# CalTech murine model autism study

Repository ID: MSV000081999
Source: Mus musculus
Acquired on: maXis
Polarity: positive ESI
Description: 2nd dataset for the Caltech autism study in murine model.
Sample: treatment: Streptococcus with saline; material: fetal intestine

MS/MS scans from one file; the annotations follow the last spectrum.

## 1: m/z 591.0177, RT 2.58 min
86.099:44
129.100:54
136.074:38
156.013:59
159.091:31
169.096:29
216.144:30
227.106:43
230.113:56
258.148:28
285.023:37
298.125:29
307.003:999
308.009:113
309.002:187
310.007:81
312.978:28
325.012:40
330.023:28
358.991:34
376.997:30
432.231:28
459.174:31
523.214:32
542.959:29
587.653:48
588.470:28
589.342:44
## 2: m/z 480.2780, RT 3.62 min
126.022:335 "C2H8NO3S+"
135.118:55 "C10H15+"
145.100:38
147.117:46 "C11H15+"
156.092:49
161.133:48 "C12H17+"
163.113:42 "C11H15O+"
175.110:44
175.146:41
187.086:37
197.138:41
203.181:40
209.130:38
211.146:33
229.154:32
231.177:32 "C13H27OS+"
253.203:42
270.933:37
295.202:36
309.900:43
319.237:128
337.249:124
338.253:43
350.274:48
414.352:33
462.269:318 "C26H40NO4S+ (H2O lost)"
463.277:73 "C26H41NO4S+•"
480.278:999 "C26H42NO5S+ (precursor)"
## 3: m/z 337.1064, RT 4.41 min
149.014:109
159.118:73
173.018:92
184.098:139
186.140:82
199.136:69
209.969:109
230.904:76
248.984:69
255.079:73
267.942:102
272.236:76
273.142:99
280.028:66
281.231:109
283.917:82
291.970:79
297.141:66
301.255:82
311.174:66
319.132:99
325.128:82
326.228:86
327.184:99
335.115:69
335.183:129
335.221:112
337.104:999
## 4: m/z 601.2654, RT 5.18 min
150.050:15
184.113:15
197.083:17
211.084:15
211.122:18
212.084:15
225.102:41 "C14H13N2O+"
226.109:17
234.089:20
239.124:20
240.122:35
242.962:16
243.110:22
257.127:26
271.144:67 "C16H19N2O2+"
284.113:50 "C13H18NO6+"
285.125:106 "C16H17N2O3+"
286.122:19
299.139:999 "C17H19N2O3+"
300.144:251
301.144:32
303.133:213 "C16H19N2O4+"
304.136:36
502.227:15
503.241:18
512.930:15
563.789:23
575.124:16
## 5: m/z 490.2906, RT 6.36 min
86.096:65 "C5H12N+"
104.107:340 "C5H14NO+"
105.111:47
146.983:63 "C2H5NaO4P+"
180.958:22
184.075:66
192.076:22 "C5H16NNaO3P+"
240.968:27
285.244:76 "C17H33O3+"
322.965:23
367.024:21
387.199:24
392.682:24
401.189:23
422.165:22
431.165:27
431.218:347 "C19H37NaO7P+ (C3H9N lost)"
432.222:81
433.226:24
439.180:23
450.150:20
450.309:31
460.748:20
487.283:205
487.788:170
488.288:52
488.788:45
490.290:999 "C22H46NNaO7P+ (precursor)"
## 6: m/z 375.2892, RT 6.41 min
109.101:76 "C8H13+"
147.118:108
148.118:79
149.132:85
159.118:93 "C12H15+"
161.132:96 "C12H17+"
162.135:134
175.155:169
177.061:149
187.142:99
189.160:108
199.159:79
210.971:88
214.970:93
215.186:102
229.201:140
246.958:102
247.170:149 "C16H23O2+"
248.174:108
257.211:79 "C15H29O3+"
275.200:82 "C18H27O2+"
276.199:82
331.212:85
339.270:228 "C24H35O+ (2 H2O lost)"
355.010:85
357.280:999 "C24H37O2+ (H2O lost)"
358.288:389 "C24H38O2+•"
359.368:96
## 7: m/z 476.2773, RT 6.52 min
83.052:239
108.090:189
131.082:147
136.930:143
192.884:124
243.209:147
267.154:212
278.221:138
284.932:124
306.095:129
311.256:249
320.755:239
328.925:239
335.133:152
335.259:511 "C21H35O3+"
337.979:147
348.124:147
348.954:157
369.913:170
403.004:124
418.145:157
424.174:138
431.217:723
434.746:193
438.524:138
458.270:341 "C23H41NO6P+ (H2O lost)"
474.261:985
476.274:999 "C23H43NO7P+ (precursor)"
## 8: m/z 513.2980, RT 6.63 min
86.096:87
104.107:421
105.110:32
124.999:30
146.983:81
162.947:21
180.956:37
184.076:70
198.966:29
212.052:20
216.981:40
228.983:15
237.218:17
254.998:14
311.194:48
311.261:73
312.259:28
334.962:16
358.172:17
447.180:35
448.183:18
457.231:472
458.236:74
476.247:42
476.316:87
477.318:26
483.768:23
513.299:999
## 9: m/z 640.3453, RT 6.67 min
106.065:52 "C7H8N+"
122.061:79
140.071:64 "C7H10NO2+"
152.069:164
170.081:72
187.087:56 "C11H11N2O+"
188.065:56 "C7H11FN3S+"
188.094:615
189.097:110
206.101:107
220.040:124
294.072:114
337.275:999
338.279:180
342.106:59
487.546:63
538.270:70
538.300:99
556.230:58
556.304:542 "C31H43FN3O3S+ (C2H4N4 lost)"
557.306:97
558.322:90
604.156:62
604.319:241 "C33H44N6O3S+•"
622.338:243 "C33H45FN7O2S+ (H2O lost)"
623.339:112
637.320:92
640.343:893 "C33H47FN7O3S+ (precursor)"
## 10: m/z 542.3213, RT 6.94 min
86.096:70 "C5H12N+"
104.107:536 "C5H14NO+"
105.111:26
125.001:55
146.983:99 "C2H5NaO4P+"
163.012:18
184.074:939
185.077:54
198.967:19
228.978:19
258.108:22
280.155:21
337.201:21
337.275:113 "C21H37O3+"
367.206:19
473.199:37
483.248:688 "C23H41NaO7P+ (C3H9N lost)"
484.251:110
485.251:41
502.333:58 "C26H49NO6P+ (HNaO lost)"
503.187:34
520.341:38
526.323:64
539.262:53
539.316:291
539.818:148
540.319:57
542.323:999
## 11: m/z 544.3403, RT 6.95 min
86.096:47 "C5H12N+"
104.107:331 "C5H14NO+"
105.110:20
125.000:68 "C2H6O4P+"
146.982:35
166.064:8
184.074:663 "C5H15NO4P+"
185.077:37
199.037:7
258.117:16
296.241:11
337.274:17
361.274:8
399.273:12
483.248:217
484.251:56
520.346:14
526.332:39 "C28H49NO6P+ (H2O lost)"
527.330:9
541.314:9
542.323:388
544.340:999 "C28H51NO7P+ (precursor)"
## 12: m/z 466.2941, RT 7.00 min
81.071:52
93.069:31
95.087:34
142.030:39
149.027:37
153.127:34
154.941:27
155.011:65 "C3H8O5P+"
198.058:89
216.057:97
217.071:27
228.976:35
283.215:33
294.274:46
304.146:40
325.010:52
325.272:931
326.273:209
334.245:123
343.119:42
362.680:29
375.798:41
387.175:31
425.148:33
448.286:311
449.290:77
464.291:46
466.296:999 "C22H45NO7P+ (precursor)"

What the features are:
1 (591.0177): Composition C20H18Cl2N8NaO4S2+; not identified further. Likely class: Benzene and substituted derivatives.
2 (480.2780): Composition C26H42NO5S+; not identified further. Likely class: Steroids and steroid derivatives. Possibly formed in the source.
3 (337.1064): No annotation.
4 (601.2654): Composition C33H37N4O7+; not identified further. Likely class: Tetrapyrroles and derivatives.
5 (490.2906): Lipid LPC 14:0 (C22H46NO7P, [M+Na]+); chains and positions are not fixed.
6 (375.2892): Composition C24H39O3+; not identified further. Likely class: Steroids and steroid derivatives.
7 (476.2773): Level 3: LPE 18:3 | C23H42NO7P | [M+H]+. The chain is known only by its carbons and double bonds.
8 (513.2980): No annotation.
9 (640.3453): Ion C33H47FN7O3S+; neutral C33H46FN7O3S, RDBE 14; structure open.
10 (542.3213): Composition C26H50NNaO7P+; not identified further. Likely class: Glycerophospholipids.
11 (544.3403): Lipid LPC 20:4 (C28H50NO7P, [M+H]+); chains and positions are not fixed.
12 (466.2941): lysophosphatidylethanolamine; LPE 17:1; C22H44NO7P; [M+H]+. Double-bond position and branching are not determined.
